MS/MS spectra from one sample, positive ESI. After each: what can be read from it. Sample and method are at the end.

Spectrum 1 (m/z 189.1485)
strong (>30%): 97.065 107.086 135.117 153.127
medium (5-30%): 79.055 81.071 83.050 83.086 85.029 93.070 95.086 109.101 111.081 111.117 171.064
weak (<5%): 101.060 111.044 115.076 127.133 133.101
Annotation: Level 3: C10H20O3 | [M+H]+ | 10-Hydroxydecanoic acid or isomer | O=C(O)CCCCCCCCCO. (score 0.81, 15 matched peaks). RT 7.7 min.
Assigned peaks: 153.127 C10H17O+ (2 H2O lost); 135.117 C10H15+ (3 H2O lost); 115.076 C6H11O2+ (C4H10O lost); 111.117 C8H15+ (C2H6O3 lost); 111.081 C7H11O+ (C3H10O2 lost); 109.101 C8H13+ (C2H8O3 lost); 107.086 C8H11+ (C2H10O3 lost); 101.060 C5H9O2+ (C5H12O lost); 97.065 C6H9O+ (C4H12O2 lost); 95.086 C7H11+ (C3H10O3 lost); 93.070 C7H9+ (C3H12O3 lost); 83.086 C6H11+; 83.050 C5H7O+; 81.071 C6H9+; 79.055 C6H7+

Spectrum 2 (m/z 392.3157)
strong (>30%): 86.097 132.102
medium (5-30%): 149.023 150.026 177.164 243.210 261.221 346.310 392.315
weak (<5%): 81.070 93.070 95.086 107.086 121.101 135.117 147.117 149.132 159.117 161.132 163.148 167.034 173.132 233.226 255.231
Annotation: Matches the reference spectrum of FA 18:3 amide of leucine: C24H41NO3, ion [M+H]+. Double-bond position and branching are not determined. RT 7.7 min.
Assigned peaks: 392.315 C24H42NO3+ precursor; 346.310 C23H40NO+ (CH2O2 lost); 261.221 C18H29O+; 243.210 C18H27+; 233.226 C17H29+; 177.164 C13H21+; 173.132 C13H17+; 163.148 C12H19+; 161.132 C12H17+; 159.117 C12H15+; 149.132 C11H17+; 149.023 C8H5O3+; 147.117 C11H15+; 135.117 C10H15+; 132.102 C6H14NO2+; 121.101 C9H13+; 107.086 C8H11+; 95.086 C7H11+; 93.070 C7H9+; 86.097 C5H12N+; 81.070 C6H9+

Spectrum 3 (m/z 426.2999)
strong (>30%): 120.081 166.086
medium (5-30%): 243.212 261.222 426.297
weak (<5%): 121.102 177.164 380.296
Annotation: Lipid FA 18:3 amide of phenylalanine (C27H39NO3, [M+H]+), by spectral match. RT 7.8 min.
Assigned peaks: 426.297 C27H40NO3+ precursor; 380.296 C26H38NO+ (CH2O2 lost); 261.222 C18H29O+; 243.212 C18H27+; 177.164 C13H21+; 166.086 C9H12NO2+; 121.102 C9H13+; 120.081 C8H10N+

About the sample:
Organism: Homo sapiens
Mass spectrometer: Q Exactive
Method: Q Exactive
Material: feces
Title: AMG SeedGrant
